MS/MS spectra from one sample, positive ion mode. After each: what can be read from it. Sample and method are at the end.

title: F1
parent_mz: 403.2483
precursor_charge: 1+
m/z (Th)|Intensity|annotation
169.0862|55|C9H13O3+
161.0963|43|C11H13O+
151.0753|46|C9H11O2+
149.0963|43|C10H13O+
145.1015|51|
137.0963|60|C9H13O+
133.1012|75|
119.0857|58|C9H11+
114.0914|50|
109.1014|61|C8H13+
109.0650|48|C7H9O+
107.0855|53|C8H11+
105.0700|58|C8H9+
95.0857|100|C7H11+
$$$$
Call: The ion is C24H35O5+. tR 8.6 min.

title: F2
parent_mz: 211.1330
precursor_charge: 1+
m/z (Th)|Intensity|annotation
211.1329|22|C12H19O3+ (precursor)
193.1225|5|C12H17O2+ (loss of H2O)
165.1276|13|C11H17O+ (loss of CH2O2)
151.1120|100|C10H15O+ (loss of C2H4O2)
133.1013|7|
$$$$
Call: Likely formula C12H18O3 ([M+H]+, ion C12H19O3+). tR 8.7 min.
Possible structures for C12H18O3 [M+H]+ (probability): Jasmonic acid, CCC=CCC1C(=O)CCC1CC(=O)O 21%; CCCc1oc(CCC(=O)O)c(C)c1C (in silico) 9%; none of these 70%

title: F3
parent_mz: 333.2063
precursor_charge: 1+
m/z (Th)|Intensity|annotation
333.2066|100|C20H29O4+ (precursor)
315.1962|51|C20H27O3+ (loss of H2O)
315.1589|42|
301.1436|48|
227.1434|27|C16H19O+ (loss of C4H10O3)
171.1169|31|C13H15+ (loss of C7H14O4)
163.0756|28|C10H11O2+ (loss of C10H18O2)
159.1171|37|C12H15+ (loss of C8H14O4)
145.1014|31|
119.0858|27|C9H11+
109.1015|33|C8H13+
107.0857|28|C8H11+
105.0701|28|C8H9+
95.0856|35|C7H11+
$$$$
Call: The ion is C20H29O4+. tR 8.7 min.

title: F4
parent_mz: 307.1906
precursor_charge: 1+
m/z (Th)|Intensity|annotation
307.1903|97|C18H27O4+ (precursor)
289.1801|100|C18H25O3+ (loss of H2O)
271.1693|35|C18H23O2+ (loss of 2 H2O)
205.1226|35|C13H17O2+ (loss of C5H10O2)
191.1068|36|C12H15O2+ (loss of C6H12O2)
187.1120|47|C13H15O+ (loss of C5H12O3)
175.1119|37|C12H15O+ (loss of C6H12O3)
163.0754|44|
159.1169|35|C12H15+ (loss of C6H12O4)
145.1014|38|
119.0858|36|C9H11+ (loss of C9H16O4)
109.0651|35|C7H9O+ (loss of C11H18O3)
107.0856|45|C8H11+
99.0442|75|
$$$$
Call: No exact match. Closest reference: parthenolide, C=C1C(=O)OC2C1CCC(C)=CCCC1(C)OC21 ([M+H]+ 249.1485), shifted by +58.0419 (+C3H6O). Ion C18H27O4+, neutral C18H26O4. The scaffold is a hypothesis. tR 8.7 min.

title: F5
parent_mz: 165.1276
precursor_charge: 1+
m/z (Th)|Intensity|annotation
165.1277|100|C11H17O+ (precursor)
147.1170|4|C11H15+ (loss of H2O)
123.1168|2|C9H15+ (loss of C2H2O)
123.0805|3|C8H11O+ (loss of C3H6)
121.1013|9|C9H13+ (loss of C2H4O)
119.0856|5|C9H11+ (loss of C2H6O)
109.0650|16|C7H9O+ (loss of C4H8)
107.0856|2|C8H11+ (loss of C3H6O)
105.0700|10|C8H9+ (loss of C3H8O)
95.0856|4|C7H11+ (loss of C4H6O)
95.0492|2|C6H7O+ (loss of C5H10)
93.0700|3|C7H9+ (loss of C4H8O)
81.0701|11|C6H9+ (loss of C5H8O)
79.0545|2|C6H7+ (loss of C5H10O)
$$$$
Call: The ion is C11H17O+. tR 8.7 min.

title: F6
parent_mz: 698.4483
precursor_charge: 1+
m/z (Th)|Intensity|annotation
698.4481|100|C37H64NO11+ (precursor)
536.3949|14|C31H54NO6+ (loss of C6H10O5)
518.3851|10|C31H52NO5+ (loss of C6H12O6)
184.0736|9|C9H12O4+•
156.1019|9|C8H14NO2+
121.1013|7|C9H13+
119.0861|8|C9H11+
109.1011|6|C8H13+
107.0855|7|C8H11+
105.0699|7|C8H9+
99.0441|8|C5H7O2+
97.0650|8|C6H9O+
95.0856|10|C7H11+
95.0493|10|C6H7O+
$$$$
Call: Level 4: C37H64NO11+. tR 8.7 min.

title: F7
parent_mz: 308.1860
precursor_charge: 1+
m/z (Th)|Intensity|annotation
308.1876|9|C17H26NO4+ (precursor)
291.1596|100|C17H23O4+ (loss of NH3)
273.1848|6|
273.1489|16|C17H21O3+ (loss of H2O + NH3)
231.1383|9|C15H19O2+ (loss of C2H7NO2)
213.1277|8|C15H17O+ (loss of C2H9NO3)
203.0704|7|
201.1276|9|C14H17O+ (loss of C3H9NO3)
193.0862|93|C11H13O3+ (loss of C6H13NO)
185.0601|9|
161.0600|25|C10H9O2+ (loss of C7H17NO2)
151.0756|13|C9H11O2+ (loss of C8H15NO2)
133.0650|8|C9H9O+ (loss of C8H17NO3)
99.0806|29|C6H11O+
$$$$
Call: Likely formula C17H22O4 ([M+NH4]+, ion C17H26NO4+). tR 8.8 min.

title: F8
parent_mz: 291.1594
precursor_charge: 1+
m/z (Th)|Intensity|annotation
291.1593|100|C17H23O4+ (precursor)
273.1850|46|
273.1490|32|C17H21O3+ (loss of H2O)
231.1384|31|C15H19O2+ (loss of C2H4O2)
217.1226|32|C14H17O2+ (loss of C3H6O2)
215.1434|55|C15H19O+ (loss of C2H4O3)
187.1485|30|C14H19+ (loss of C3H4O4)
171.1171|31|C13H15+ (loss of C4H8O4)
145.1014|32|
137.0598|31|C8H9O2+ (loss of C9H14O2)
133.1013|25|
119.0858|27|C9H11+ (loss of C8H12O4)
107.0857|32|C8H11+ (loss of C9H12O4)
95.0856|25|C7H11+ (loss of C10H12O4)
$$$$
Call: The ion is C17H23O4+. May be an in-source fragment of F7. tR 8.8 min.

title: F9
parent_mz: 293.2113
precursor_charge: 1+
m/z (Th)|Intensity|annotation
293.2114|80|C18H29O3+ (precursor)
275.2008|100|C18H27O2+ (loss of H2O)
275.1651|21|
261.1490|16|
219.1382|28|C14H19O2+ (loss of C4H10O)
197.0810|22|
179.1068|21|C11H15O2+ (loss of C7H14O)
141.0911|24|C8H13O2+ (loss of C10H16O)
137.0963|24|C9H13O+ (loss of C9H16O2)
123.0807|19|C8H11O+ (loss of C10H18O2)
113.0962|77|C7H13O+ (loss of C11H16O2)
109.1013|51|C8H13+ (loss of C10H16O3)
95.0856|79|C7H11+ (loss of C11H18O3)
95.0492|51|C6H7O+ (loss of C12H22O2)
$$$$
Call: The ion is C18H29O3+. tR 8.8 min.

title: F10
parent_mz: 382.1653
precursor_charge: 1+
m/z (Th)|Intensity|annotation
365.1961|27|
364.1545|59|C22H22NO4+ (loss of H2O)
347.1855|38|
333.1699|28|
329.1748|18|
319.1905|16|
315.1595|20|C19H23O4+ (loss of C3HNO)
305.1751|15|
301.1801|16|
287.1643|21|
154.0500|100|C7H8NO3+
135.0806|95|C9H11O+
123.1169|16|C9H15+
107.0856|13|C8H11+
$$$$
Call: Ion formula probably C22H24NO5+. tR 8.9 min.

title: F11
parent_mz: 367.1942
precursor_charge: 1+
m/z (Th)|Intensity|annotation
367.1942|100|C20H31O4S+ (precursor)
145.1013|28|
133.1013|22|
133.0649|46|C9H9O+
131.0856|29|C10H11+
121.0649|23|C8H9O+
119.0857|20|C9H11+
107.0856|21|C8H11+
105.0700|42|C8H9+
95.0856|22|C7H11+
93.0700|52|C7H9+
91.0543|23|C7H7+
81.0701|26|C6H9+
79.0545|28|C6H7+
$$$$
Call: Formula C20H30O4S ([M+H]+), rings plus double bonds: 6. No structure assigned. tR 8.9 min.

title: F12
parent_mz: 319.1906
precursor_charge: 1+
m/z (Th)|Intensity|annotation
319.1901|100|C19H27O4+ (precursor)
301.1799|52|C19H25O3+ (loss of H2O)
273.1850|29|C18H25O2+ (loss of CH2O2)
259.1695|31|C17H23O2+ (loss of C2H4O2)
259.1332|23|C16H19O3+ (loss of C3H8O)
227.1427|22|C16H19O+ (loss of C3H8O3)
199.1120|27|C14H15O+ (loss of C5H12O3)
171.1173|24|C13H15+ (loss of C6H12O4)
159.1169|26|C12H15+ (loss of C7H12O4)
157.1015|24|C12H13+ (loss of C7H14O4)
145.1014|24|
119.0856|25|C9H11+
107.0857|26|C8H11+
105.0700|22|C8H9+
$$$$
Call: Level 3: related to the [M+H]+ ion of parthenolide, C=C1C(=O)OC2C1CCC(C)=CCCC1(C)OC21, with +C4H6O (+70.0419 Da). Likely C19H26O4, observed as [M+H]+. The formula is firmer than the structure. tR 8.9 min.

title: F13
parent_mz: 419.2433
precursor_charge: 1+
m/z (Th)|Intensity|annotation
355.1892|39|
169.0864|30|C9H13O3+
151.0756|22|C9H11O2+
149.0963|100|C10H13O+
135.0805|25|C9H11O+
131.0857|18|C10H11+
123.0805|18|C8H11O+
109.0650|85|C7H9O+
107.0856|23|C8H11+
105.0701|14|C8H9+
95.0857|17|C7H11+
93.0700|18|C7H9+
81.0702|14|C6H9+
79.0545|15|C6H7+
$$$$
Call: The ion is C24H35O6+. tR 8.9 min.

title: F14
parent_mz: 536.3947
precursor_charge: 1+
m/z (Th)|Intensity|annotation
536.3958|100|C31H54NO6+ (precursor)
518.3848|32|C31H52NO5+ (loss of H2O)
500.3724|10|
462.3585|9|C28H48NO4+ (loss of C3H6O2)
444.3472|13|C28H46NO3+ (loss of C3H8O3)
324.2535|5|C19H34NO3+
156.1022|7|C8H14NO2+
133.1014|5|
121.1011|6|C9H13+
119.0857|8|C9H11+
109.1013|5|C8H13+
107.0858|7|C8H11+
95.0856|11|C7H11+
81.0701|6|C6H9+
$$$$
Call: The ion is C31H54NO6+. tR 8.9 min.

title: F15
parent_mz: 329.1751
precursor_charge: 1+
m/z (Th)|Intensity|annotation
329.1751|44|C20H25O4+ (precursor)
311.1648|26|C20H23O3+ (loss of H2O)
283.1695|8|C19H23O2+ (loss of CH2O2)
269.1541|7|C18H21O2+ (loss of C2H4O2)
191.0705|100|C11H11O3+ (loss of C9H14O)
187.1121|6|C13H15O+ (loss of C7H10O3)
163.0756|20|C10H11O2+ (loss of C10H14O2)
155.1068|6|C9H15O2+ (loss of C11H10O2)
145.1014|8|
135.0804|9|C9H11O+ (loss of C11H14O3)
119.0858|8|C9H11+
107.0857|9|C8H11+
95.0857|6|C7H11+
95.0493|6|C6H7O+
$$$$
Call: The ion is C20H25O4+. tR 9.0 min.

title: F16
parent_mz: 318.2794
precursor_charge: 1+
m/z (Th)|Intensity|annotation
318.2796|100|C21H36NO+ (precursor)
301.1803|3|
301.1442|3|
300.2683|5|C21H34N+ (loss of H2O)
300.1671|2|
283.1698|3|
260.2376|4|C18H30N+ (loss of C3H6O)
255.1384|2|
206.1904|4|C14H24N+ (loss of C7H12O)
164.1435|3|C11H18N+ (loss of C10H18O)
151.1359|3|
138.1279|16|C9H16N+ (loss of C12H20O)
100.0758|26|C5H10NO+
84.0810|6|C5H10N+
$$$$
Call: The ion is C21H36NO+. tR 9.0 min.

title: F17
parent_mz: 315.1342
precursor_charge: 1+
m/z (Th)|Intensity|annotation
315.1315|5|C17H19N2O4+ (precursor)
297.1851|11|
297.1490|4|
283.1080|42|C16H15N2O3+ (loss of CH4O)
269.1538|4|
241.0975|100|C14H13N2O2+ (loss of C3H6O2)
238.1311|10|
$$$$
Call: Likely formula C17H18N2O4 ([M+H]+, ion C17H19N2O4+). tR 9.0 min.

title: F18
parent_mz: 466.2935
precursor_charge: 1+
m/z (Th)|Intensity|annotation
448.2982|9|
236.1494|23|
184.0735|100|C5H15NO4P+
125.0000|6|C2H6O4P+
104.1071|76|C5H14NO+
86.0966|18|C5H12N+
$$$$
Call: [M+H]+ of LPC 14:1, C22H44NO7P (rule-based lipid annotation). tR 9.0 min.

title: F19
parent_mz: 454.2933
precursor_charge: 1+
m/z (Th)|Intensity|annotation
454.2948|22|C21H45NO7P+ (precursor)
436.2832|10|C21H43NO6P+ (loss of H2O)
419.2035|6|
405.1914|6|
184.0736|100|C5H15NO4P+
149.0962|6|C10H13O+
119.0857|6|C9H11+
109.1014|8|C8H13+
109.0651|7|C7H9O+
107.0858|7|C8H11+
104.1071|83|C5H14NO+
95.0857|7|C7H11+
86.0966|18|C5H12N+
81.0702|6|C6H9+
$$$$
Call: LPC 13:0, C21H44NO7P, [M+H]+; lysophosphatidylcholine by its class-specific fragments. tR 9.1 min.

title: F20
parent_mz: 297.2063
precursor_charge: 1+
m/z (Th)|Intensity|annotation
279.1975|19|
265.1440|7|
247.1697|100|C16H23O2+ (loss of CH6O2)
219.1744|13|C15H23O+ (loss of C2H6O3)
205.1589|16|C14H21O+ (loss of C3H8O3)
205.1225|15|
201.1639|22|C15H21+ (loss of C2H8O4)
191.1067|17|
163.1120|14|C11H15O+ (loss of C6H14O3)
159.1171|23|C12H15+ (loss of C5H14O4)
145.1014|25|
131.0857|8|C10H11+ (loss of C7H18O4)
119.0856|7|C9H11+ (loss of C8H18O4)
107.0856|7|C8H11+ (loss of C9H18O4)
$$$$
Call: The ion is C17H29O4+. tR 9.1 min.

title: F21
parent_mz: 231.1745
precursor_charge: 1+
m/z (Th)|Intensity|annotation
231.1747|100|C16H23O+ (precursor)
213.1640|46|C16H21+ (loss of H2O)
185.1327|10|C14H17+ (loss of C2H6O)
171.1171|16|C13H15+ (loss of C3H8O)
157.1014|11|C12H13+ (loss of C4H10O)
147.1171|27|C11H15+ (loss of C5H8O)
145.1014|15|
143.0858|7|C11H11+ (loss of C5H12O)
133.1014|23|
131.0857|14|C10H11+ (loss of C6H12O)
121.1013|7|C9H13+ (loss of C7H10O)
119.0857|11|C9H11+ (loss of C7H12O)
105.0700|15|C8H9+ (loss of C8H14O)
91.0544|12|C7H7+ (loss of C9H16O)
$$$$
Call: The ion is C16H23O+. tR 9.1 min.

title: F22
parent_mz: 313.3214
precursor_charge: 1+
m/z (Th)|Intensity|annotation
313.3217|100|C19H41N2O+ (precursor)
239.1189|5|
211.1241|4|
210.1209|2|
172.1698|54|C10H22NO+ (loss of C9H19N)
142.1593|45|C9H20N+ (loss of C10H21NO)
$$$$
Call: Likely formula C19H40N2O ([M+H]+, ion C19H41N2O+). Likely class: Carboxylic acids and derivatives. tR 9.1 min.
Possible structures for C19H40N2O [M+H]+ (probability): CCCCCCCCNCCC(=O)NCCCCCCCC (in silico) 10%; none of these 90%

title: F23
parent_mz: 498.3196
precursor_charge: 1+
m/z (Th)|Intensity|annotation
498.3171|7|C23H49NO8P+ (precursor)
184.0736|100|C5H15NO4P+
168.0786|18|C5H15NO3P+
125.0001|6|C2H6O4P+
119.0857|4|C9H11+
107.0857|4|C8H11+
104.1071|23|C5H14NO+
95.0492|4|C6H7O+
86.0966|11|C5H12N+
$$$$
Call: The ion is C23H49NO8P+. Likely class: Glycerophospholipids. tR 9.2 min.

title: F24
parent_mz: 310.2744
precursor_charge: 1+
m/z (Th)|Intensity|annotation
293.1747|21|
292.2637|61|C19H34NO+ (loss of H2O)
247.1696|40|
159.1172|20|C12H15+ (loss of C7H21NO2)
145.1014|27|
135.1170|20|C10H15+ (loss of C9H21NO2)
133.1013|20|
121.1013|23|C9H13+ (loss of C10H23NO2)
109.1014|33|C8H13+
107.0857|23|C8H11+
95.0857|57|C7H11+
93.0700|22|C7H9+
86.0603|52|C4H8NO+
81.0702|100|C6H9+
$$$$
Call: The ion is C19H36NO2+. tR 9.3 min.

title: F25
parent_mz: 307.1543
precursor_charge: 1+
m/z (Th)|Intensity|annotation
307.1542|45|C17H23O5+ (precursor)
275.1282|100|C16H19O4+ (loss of CH4O)
257.1176|23|C16H17O3+ (loss of CH6O2)
233.0814|42|C13H13O4+ (loss of C4H10O)
229.1227|20|C15H17O2+ (loss of C2H6O3)
215.1071|62|C14H15O2+ (loss of C3H8O3)
187.1120|33|C13H15O+ (loss of C4H8O4)
181.0862|39|C10H13O3+ (loss of C7H10O2)
179.0706|55|C10H11O3+ (loss of C7H12O2)
153.0912|23|C9H13O2+ (loss of C8H10O3)
137.0962|24|C9H13O+ (loss of C8H10O4)
135.0805|21|C9H11O+ (loss of C8H12O4)
107.0857|20|C8H11+
95.0493|27|C6H7O+
$$$$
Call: Likely formula C17H22O5 ([M+H]+, ion C17H23O5+). tR 9.3 min.

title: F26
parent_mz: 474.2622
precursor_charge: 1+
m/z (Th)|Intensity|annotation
333.2429|100|C21H33O3+ (loss of C2H8NO4P)
302.2479|12|C20H32NO+ (loss of C3H9O6P)
161.1326|15|C12H17+
145.1013|12|
133.1014|17|
121.1014|15|C9H13+
119.0857|24|C9H11+
107.0856|14|C8H11+
105.0700|18|C8H9+
95.0856|18|C7H11+
93.0701|20|C7H9+
91.0544|20|C7H7+
81.0702|21|C6H9+
79.0546|15|C6H7+
$$$$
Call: [M+H]+ of LPE 18:4, C23H40NO7P (rule-based lipid annotation). tR 9.3 min.

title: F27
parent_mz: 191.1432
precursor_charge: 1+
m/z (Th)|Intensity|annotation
191.1432|100|C13H19O+ (precursor)
173.1328|5|C13H17+ (loss of H2O)
147.1170|1|C11H15+ (loss of C2H4O)
145.1013|2|
135.0806|7|C9H11O+ (loss of C4H8)
133.1013|12|
131.0857|6|C10H11+ (loss of C3H8O)
121.1013|5|C9H13+ (loss of C4H6O)
121.0650|2|C8H9O+ (loss of C5H10)
119.0857|1|C9H11+ (loss of C4H8O)
109.0650|1|C7H9O+ (loss of C6H10)
107.0857|4|C8H11+ (loss of C5H8O)
97.0650|21|C6H9O+ (loss of C7H10)
95.0857|7|C7H11+ (loss of C6H8O)
$$$$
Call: The ion is C13H19O+. tR 9.3 min.

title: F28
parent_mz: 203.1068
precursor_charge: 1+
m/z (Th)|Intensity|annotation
203.1068|72|C13H15O2+ (precursor)
188.0835|14|C12H12O2+•
173.0600|7|C11H9O2+ (loss of C2H6)
171.0806|58|C12H11O+ (loss of CH4O)
160.0884|6|
153.0701|15|C12H9+ (loss of CH6O2)
145.0650|18|C10H9O+ (loss of C3H6O)
143.0857|100|C11H11+ (loss of C2H4O2)
143.0494|12|C10H7O+ (loss of C3H8O)
141.0700|6|C11H9+ (loss of C2H6O2)
129.0700|13|C10H9+ (loss of C3H6O2)
128.0622|87|C10H8+•
117.0699|9|C9H9+ (loss of C4H6O2)
115.0543|9|C9H7+ (loss of C4H8O2)
$$$$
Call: The ion is C13H15O2+. tR 9.3 min.

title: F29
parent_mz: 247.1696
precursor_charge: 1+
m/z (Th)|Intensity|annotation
247.1695|100|C16H23O2+ (precursor)
229.1231|12|
215.1071|15|
205.1227|14|C13H17O2+ (loss of C3H6)
201.1640|37|C15H21+ (loss of CH2O2)
191.1068|22|C12H15O2+ (loss of C4H8)
187.1120|21|C13H15O+ (loss of C3H8O)
173.1327|13|C13H17+ (loss of C3H6O2)
173.0963|15|C12H13O+ (loss of C4H10O)
159.1171|40|C12H15+ (loss of C4H8O2)
145.1013|49|
131.0857|14|C10H11+ (loss of C6H12O2)
124.0871|46|
119.0857|10|C9H11+ (loss of C7H12O2)
$$$$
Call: The ion is C16H23O2+. tR 9.4 min.

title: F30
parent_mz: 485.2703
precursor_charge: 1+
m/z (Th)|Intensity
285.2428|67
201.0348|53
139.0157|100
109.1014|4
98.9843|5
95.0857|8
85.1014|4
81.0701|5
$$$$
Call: Unassigned. tR 9.4 min.

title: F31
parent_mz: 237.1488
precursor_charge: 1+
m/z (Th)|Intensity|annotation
237.1486|25|C14H21O3+ (precursor)
219.1383|91|C14H19O2+ (loss of H2O)
205.1226|100|C13H17O2+ (loss of CH4O)
191.1433|23|
187.1120|19|C13H15O+ (loss of CH6O2)
177.1277|21|C12H17O+ (loss of C2H4O2)
163.1119|10|C11H15O+ (loss of C3H6O2)
161.1327|85|C12H17+ (loss of C2H4O3)
159.1171|85|C12H15+ (loss of C2H6O3)
135.1169|13|C10H15+ (loss of C4H6O3)
133.1013|16|
131.0857|19|C10H11+ (loss of C4H10O3)
121.1014|14|C9H13+ (loss of C5H8O3)
119.0857|18|C9H11+ (loss of C5H10O3)
$$$$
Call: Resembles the [M+H]+ spectrum of Methyl jasmonate (CCC=CCC1C(=O)CCC1CC(=O)OC, m/z 225.1485); the precursor differs by +C. Likely C14H20O3, observed as [M+H]+. The link is tentative. tR 9.4 min.

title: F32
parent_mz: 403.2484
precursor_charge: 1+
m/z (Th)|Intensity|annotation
169.0865|37|C9H13O3+
161.1327|32|C12H17+
158.0815|48|
149.0963|25|C10H13O+
144.0657|38|
137.0963|34|C9H13O+
135.0805|100|C9H11O+
133.1013|77|
119.0857|27|C9H11+
109.1013|34|C8H13+
107.0856|25|C8H11+
105.0701|27|C8H9+
95.0857|70|C7H11+
82.0654|48|
$$$$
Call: The ion is C24H35O5+. tR 9.4 min.

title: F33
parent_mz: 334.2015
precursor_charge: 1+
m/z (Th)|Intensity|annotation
334.2061|11|
317.1761|100|C19H25O4+ (loss of NH3)
299.1662|24|
271.1698|20|C18H23O2+ (loss of CH5NO2)
263.1645|7|C16H23O3+ (loss of C3H5NO)
243.1747|7|C17H23O+ (loss of C2H5NO3)
235.1694|11|C15H23O2+ (loss of C4H5NO2)
179.1069|7|C11H15O2+ (loss of C8H13NO2)
171.1170|6|C13H15+ (loss of C6H13NO4)
143.0341|7|C6H7O4+ (loss of C13H21N)
133.1015|6|
119.0857|6|C9H11+
107.0857|7|C8H11+
105.0700|9|C8H9+
$$$$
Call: Likely formula C19H24O4 ([M+NH4]+, ion C19H28NO4+). tR 9.4 min.

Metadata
Source given for the study: Ocean Environmental Samples
Instrument: Q Exactive
Study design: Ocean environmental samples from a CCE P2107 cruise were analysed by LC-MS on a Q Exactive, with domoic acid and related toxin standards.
Setting: ocean, CCE P2107 cruise
Method: Q Exactive
Data set: 220420 CCEP2107JA EnvMetabOrbi
